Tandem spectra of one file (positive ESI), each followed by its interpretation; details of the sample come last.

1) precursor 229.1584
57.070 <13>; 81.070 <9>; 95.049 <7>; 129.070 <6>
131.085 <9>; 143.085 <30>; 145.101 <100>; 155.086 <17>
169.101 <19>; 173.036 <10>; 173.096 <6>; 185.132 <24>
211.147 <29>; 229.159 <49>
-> Composition C16H21O+; not identified further. Retention time: 5.4 min.
Peaks:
m/z 57.070 C4H9+
m/z 81.070 C6H9+
m/z 95.049 C6H7O+
m/z 129.070 C10H9+
m/z 131.085 C10H11+
m/z 143.085 C11H11+
m/z 145.101 C11H13+
m/z 155.086 C12H11+
m/z 169.101 C13H13+
m/z 173.096 C12H13O+
m/z 185.132 C14H17+
m/z 211.147 C16H19+
m/z 229.159 C16H21O+ (precursor)

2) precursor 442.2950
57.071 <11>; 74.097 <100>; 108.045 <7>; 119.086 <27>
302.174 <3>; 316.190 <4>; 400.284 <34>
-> Formula only (level 4): C27H39NO4, [M+H]+. Retention time: 5.7 min.
Peaks:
m/z 57.071 C4H9+
m/z 74.097 C4H12N+
m/z 108.045 C6H6NO+
m/z 119.086 C9H11+
m/z 400.284 C25H38NO3+

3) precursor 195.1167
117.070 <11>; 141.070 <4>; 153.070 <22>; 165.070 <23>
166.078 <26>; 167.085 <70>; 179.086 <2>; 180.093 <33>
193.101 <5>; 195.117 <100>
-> Composition C15H15+; not identified further. Retention time: 5.5 min.
Peaks:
m/z 117.070 C9H9+
m/z 141.070 C11H9+
m/z 153.070 C12H9+
m/z 165.070 C13H9+
m/z 166.078 C13H10+•
m/z 167.085 C13H11+
m/z 180.093 C14H12+•
m/z 195.117 C15H15+ (precursor)

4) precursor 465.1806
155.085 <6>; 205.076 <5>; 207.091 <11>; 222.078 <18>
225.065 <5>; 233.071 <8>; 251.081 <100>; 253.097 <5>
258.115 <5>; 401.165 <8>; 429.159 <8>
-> Ion formula probably C29H25N2O4+. Retention time: 5.5 min.
Peaks:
m/z 155.085 C12H11+
m/z 205.076 C14H9N2+
m/z 207.091 C14H11N2+
m/z 222.078 C14H10N2O+•
m/z 225.065 C13H9N2O2+
m/z 233.071 C15H9N2O+
m/z 251.081 C15H11N2O2+
m/z 253.097 C15H13N2O2+
m/z 401.165 C28H21N2O+
m/z 429.159 C29H21N2O2+

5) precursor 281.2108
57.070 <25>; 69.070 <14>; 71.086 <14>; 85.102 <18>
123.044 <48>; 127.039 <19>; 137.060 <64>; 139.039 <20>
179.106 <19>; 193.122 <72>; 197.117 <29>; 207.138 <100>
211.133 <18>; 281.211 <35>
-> Composition C17H29O3+; not identified further. Retention time: 5.4 min.
Peaks:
m/z 57.070 C4H9+
m/z 69.070 C5H9+
m/z 71.086 C5H11+
m/z 85.102 C6H13+
m/z 123.044 C7H7O2+
m/z 127.039 C6H7O3+
m/z 137.060 C8H9O2+
m/z 139.039 C7H7O3+
m/z 179.106 C11H15O2+
m/z 193.122 C12H17O2+
m/z 197.117 C11H17O3+
m/z 207.138 C13H19O2+
m/z 211.133 C12H19O3+
m/z 281.211 C17H29O3+ (precursor)

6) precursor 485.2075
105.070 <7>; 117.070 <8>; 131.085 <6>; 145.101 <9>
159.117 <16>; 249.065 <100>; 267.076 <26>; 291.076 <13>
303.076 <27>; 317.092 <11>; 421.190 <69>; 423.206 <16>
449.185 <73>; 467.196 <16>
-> C29H29N2O5+; most likely C29H28N2O5 as [M+H]+. No structure assigned. Class: Diazanaphthalenes. Retention time: 5.6 min.
Peaks:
m/z 105.070 C8H9+
m/z 117.070 C9H9+
m/z 131.085 C10H11+
m/z 145.101 C11H13+
m/z 159.117 C12H15+
m/z 249.065 C15H9N2O2+
m/z 267.076 C15H11N2O3+
m/z 291.076 C17H11N2O3+
m/z 303.076 C18H11N2O3+
m/z 317.092 C19H13N2O3+
m/z 421.190 C28H25N2O2+
m/z 423.206 C28H27N2O2+
m/z 449.185 C29H25N2O3+
m/z 467.196 C29H27N2O4+

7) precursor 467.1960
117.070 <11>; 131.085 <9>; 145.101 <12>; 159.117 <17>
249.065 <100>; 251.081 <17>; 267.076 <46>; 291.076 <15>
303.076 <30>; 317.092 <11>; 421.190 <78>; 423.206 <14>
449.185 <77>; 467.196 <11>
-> Composition C29H27N2O4+; not identified further. Possibly an in-source product of scan 6. Retention time: 5.6 min.
Peaks:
m/z 117.070 C9H9+
m/z 131.085 C10H11+
m/z 145.101 C11H13+
m/z 159.117 C12H15+
m/z 249.065 C15H9N2O2+
m/z 251.081 C15H11N2O2+
m/z 267.076 C15H11N2O3+
m/z 291.076 C17H11N2O3+
m/z 303.076 C18H11N2O3+
m/z 317.092 C19H13N2O3+
m/z 421.190 C28H25N2O2+
m/z 423.206 C28H27N2O2+
m/z 449.185 C29H25N2O3+
m/z 467.196 C29H27N2O4+ (precursor)

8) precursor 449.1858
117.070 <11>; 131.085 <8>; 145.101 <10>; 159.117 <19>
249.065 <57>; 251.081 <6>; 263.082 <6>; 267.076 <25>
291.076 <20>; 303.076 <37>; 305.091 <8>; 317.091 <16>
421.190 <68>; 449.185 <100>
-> Composition C29H25N2O3+; not identified further. Another ion of the same compound would help confirm this. Retention time: 5.6 min.
Peaks:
m/z 117.070 C9H9+
m/z 131.085 C10H11+
m/z 145.101 C11H13+
m/z 159.117 C12H15+
m/z 249.065 C15H9N2O2+
m/z 251.081 C15H11N2O2+
m/z 263.082 C16H11N2O2+
m/z 267.076 C15H11N2O3+
m/z 291.076 C17H11N2O3+
m/z 303.076 C18H11N2O3+
m/z 305.091 C18H13N2O3+
m/z 421.190 C28H25N2O2+
m/z 449.185 C29H25N2O3+ (precursor)

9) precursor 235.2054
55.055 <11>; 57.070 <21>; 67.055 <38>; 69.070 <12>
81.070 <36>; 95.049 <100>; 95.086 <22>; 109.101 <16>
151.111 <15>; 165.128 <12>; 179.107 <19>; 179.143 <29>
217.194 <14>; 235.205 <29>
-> Composition C16H27O+; not identified further. Retention time: 5.4 min.
Peaks:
m/z 55.055 C4H7+
m/z 57.070 C4H9+
m/z 67.055 C5H7+
m/z 69.070 C5H9+
m/z 81.070 C6H9+
m/z 95.049 C6H7O+
m/z 95.086 C7H11+
m/z 109.101 C8H13+
m/z 151.111 C10H15O+
m/z 165.128 C11H17O+
m/z 179.143 C12H19O+
m/z 235.205 C16H27O+ (precursor)

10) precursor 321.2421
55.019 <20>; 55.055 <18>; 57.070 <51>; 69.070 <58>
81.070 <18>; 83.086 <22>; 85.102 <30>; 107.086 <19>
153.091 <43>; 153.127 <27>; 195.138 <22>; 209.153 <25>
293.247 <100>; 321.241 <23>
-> Composition C20H33O3+; not identified further. Retention time: 5.5 min.
Peaks:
m/z 55.019 C3H3O+
m/z 55.055 C4H7+
m/z 57.070 C4H9+
m/z 69.070 C5H9+
m/z 81.070 C6H9+
m/z 83.086 C6H11+
m/z 85.102 C6H13+
m/z 107.086 C8H11+
m/z 153.091 C9H13O2+
m/z 153.127 C10H17O+
m/z 195.138 C12H19O2+
m/z 209.153 C13H21O2+
m/z 293.247 C19H33O2+
m/z 321.241 C20H33O3+ (precursor)

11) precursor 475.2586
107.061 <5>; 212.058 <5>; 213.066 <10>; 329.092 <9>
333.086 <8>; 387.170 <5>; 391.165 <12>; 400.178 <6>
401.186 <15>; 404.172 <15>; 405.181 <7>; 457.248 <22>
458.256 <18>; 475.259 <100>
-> Level 4: C29H34N2O4 | [M+H]+. Retention time: 5.6 min.
Peaks:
m/z 107.061 C6H7N2+
m/z 212.058 C12H8N2O2+•
m/z 213.066 C12H9N2O2+
m/z 387.170 C24H23N2O3+
m/z 391.165 C23H23N2O4+
m/z 400.178 C25H24N2O3+•
m/z 401.186 C25H25N2O3+
m/z 404.172 C24H24N2O4+•
m/z 405.181 C24H25N2O4+
m/z 457.248 C29H33N2O3+
m/z 458.256 C29H34N2O3+•
m/z 475.259 C29H35N2O4+ (precursor)

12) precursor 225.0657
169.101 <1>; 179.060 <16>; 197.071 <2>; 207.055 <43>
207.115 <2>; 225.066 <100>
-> Composition C13H9N2O2+; not identified further. Class: Diazanaphthalenes. Retention time: 5.5 min.
Peaks:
m/z 179.060 C12H7N2+
m/z 207.055 C13H7N2O+
m/z 225.066 C13H9N2O2+ (precursor)

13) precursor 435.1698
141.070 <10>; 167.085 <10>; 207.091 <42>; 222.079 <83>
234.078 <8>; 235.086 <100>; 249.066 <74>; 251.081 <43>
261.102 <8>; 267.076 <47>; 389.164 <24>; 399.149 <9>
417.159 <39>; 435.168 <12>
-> Composition C28H23N2O3+; not identified further. Retention time: 5.6 min.
Peaks:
m/z 141.070 C11H9+
m/z 167.085 C13H11+
m/z 207.091 C14H11N2+
m/z 222.079 C14H10N2O+•
m/z 235.086 C15H11N2O+
m/z 249.066 C15H9N2O2+
m/z 251.081 C15H11N2O2+
m/z 261.102 C17H13N2O+
m/z 267.076 C15H11N2O3+
m/z 389.164 C27H21N2O+
m/z 399.149 C28H19N2O+
m/z 417.159 C28H21N2O2+
m/z 435.168 C28H23N2O3+ (precursor)

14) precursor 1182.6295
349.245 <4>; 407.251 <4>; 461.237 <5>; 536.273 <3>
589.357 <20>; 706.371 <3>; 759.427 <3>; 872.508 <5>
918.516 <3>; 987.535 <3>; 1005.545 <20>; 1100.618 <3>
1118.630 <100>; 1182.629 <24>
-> No confident match or formula. Retention time: 5.4 min.

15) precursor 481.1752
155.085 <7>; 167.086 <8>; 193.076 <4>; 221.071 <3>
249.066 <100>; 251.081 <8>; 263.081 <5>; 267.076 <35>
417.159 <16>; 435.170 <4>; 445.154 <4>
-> C29H25N2O5+; most likely C29H24N2O5 as [M+H]+. No structure assigned. Class: Diazanaphthalenes. Retention time: 5.6 min.
Peaks:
m/z 155.085 C12H11+
m/z 167.086 C13H11+
m/z 193.076 C13H9N2+
m/z 249.066 C15H9N2O2+
m/z 251.081 C15H11N2O2+
m/z 263.081 C16H11N2O2+
m/z 267.076 C15H11N2O3+
m/z 417.159 C28H21N2O2+
m/z 435.170 C28H23N2O3+
m/z 445.154 C29H21N2O3+

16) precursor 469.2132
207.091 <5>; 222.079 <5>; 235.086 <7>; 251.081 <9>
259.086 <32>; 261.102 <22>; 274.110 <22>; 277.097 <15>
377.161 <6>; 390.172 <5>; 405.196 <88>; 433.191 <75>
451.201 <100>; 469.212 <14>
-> Composition C29H29N2O4+; not identified further. Retention time: 5.6 min.
Peaks:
m/z 207.091 C14H11N2+
m/z 235.086 C15H11N2O+
m/z 251.081 C15H11N2O2+
m/z 259.086 C17H11N2O+
m/z 261.102 C17H13N2O+
m/z 274.110 C18H14N2O+•
m/z 277.097 C17H13N2O2+
m/z 405.196 C28H25N2O+
m/z 433.191 C29H25N2O2+
m/z 451.201 C29H27N2O3+
m/z 469.212 C29H29N2O4+ (precursor)

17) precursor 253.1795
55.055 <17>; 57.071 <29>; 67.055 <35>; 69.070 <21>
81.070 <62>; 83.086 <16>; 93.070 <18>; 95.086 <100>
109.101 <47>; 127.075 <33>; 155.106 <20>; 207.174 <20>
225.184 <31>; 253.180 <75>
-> Composition C15H25O3+; not identified further. Retention time: 5.5 min.
Peaks:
m/z 55.055 C4H7+
m/z 57.071 C4H9+
m/z 67.055 C5H7+
m/z 69.070 C5H9+
m/z 81.070 C6H9+
m/z 83.086 C6H11+
m/z 93.070 C7H9+
m/z 95.086 C7H11+
m/z 109.101 C8H13+
m/z 127.075 C7H11O2+
m/z 155.106 C9H15O2+
m/z 207.174 C14H23O+
m/z 225.184 C14H25O2+
m/z 253.180 C15H25O3+ (precursor)

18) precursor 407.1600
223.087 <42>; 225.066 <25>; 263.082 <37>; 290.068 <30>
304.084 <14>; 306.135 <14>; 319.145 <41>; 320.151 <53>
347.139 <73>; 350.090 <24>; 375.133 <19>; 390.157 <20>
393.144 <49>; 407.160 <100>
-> Composition C23H23N2O5+; not identified further. Retention time: 5.5 min.
Peaks:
m/z 223.087 C14H11N2O+
m/z 225.066 C13H9N2O2+
m/z 263.082 C16H11N2O2+
m/z 290.068 C17H10N2O3+•
m/z 304.084 C18H12N2O3+•
m/z 319.145 C20H19N2O2+
m/z 347.139 C21H19N2O3+
m/z 350.090 C19H14N2O5+•
m/z 393.144 C22H21N2O5+
m/z 407.160 C23H23N2O5+ (precursor)

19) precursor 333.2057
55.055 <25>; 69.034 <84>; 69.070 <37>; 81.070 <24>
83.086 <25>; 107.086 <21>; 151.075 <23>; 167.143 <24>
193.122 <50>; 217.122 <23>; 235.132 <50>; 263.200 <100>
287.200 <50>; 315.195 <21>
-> Composition C20H29O4+; not identified further. Retention time: 5.6 min.
Peaks:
m/z 55.055 C4H7+
m/z 69.034 C4H5O+
m/z 69.070 C5H9+
m/z 81.070 C6H9+
m/z 83.086 C6H11+
m/z 107.086 C8H11+
m/z 151.075 C9H11O2+
m/z 167.143 C11H19O+
m/z 193.122 C12H17O2+
m/z 217.122 C14H17O2+
m/z 235.132 C14H19O3+
m/z 263.200 C17H27O2+
m/z 287.200 C19H27O2+

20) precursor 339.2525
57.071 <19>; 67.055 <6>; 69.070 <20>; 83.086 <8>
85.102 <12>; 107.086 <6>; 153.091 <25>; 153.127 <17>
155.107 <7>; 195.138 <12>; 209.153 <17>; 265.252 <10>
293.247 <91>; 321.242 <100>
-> C20H35O4+; most likely C20H34O4 as [M+H]+. No structure assigned. Retention time: 5.7 min.
Peaks:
m/z 57.071 C4H9+
m/z 67.055 C5H7+
m/z 69.070 C5H9+
m/z 83.086 C6H11+
m/z 85.102 C6H13+
m/z 107.086 C8H11+
m/z 153.091 C9H13O2+
m/z 153.127 C10H17O+
m/z 155.107 C9H15O2+
m/z 195.138 C12H19O2+
m/z 209.153 C13H21O2+
m/z 265.252 C18H33O+
m/z 293.247 C19H33O2+
m/z 321.242 C20H33O3+

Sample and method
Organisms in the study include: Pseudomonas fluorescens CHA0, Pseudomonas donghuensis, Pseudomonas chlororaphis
MS platform: Q Exactive HF
Preparation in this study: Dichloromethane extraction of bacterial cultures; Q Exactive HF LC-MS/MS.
Sample: extract: dichloromethane
Dataset: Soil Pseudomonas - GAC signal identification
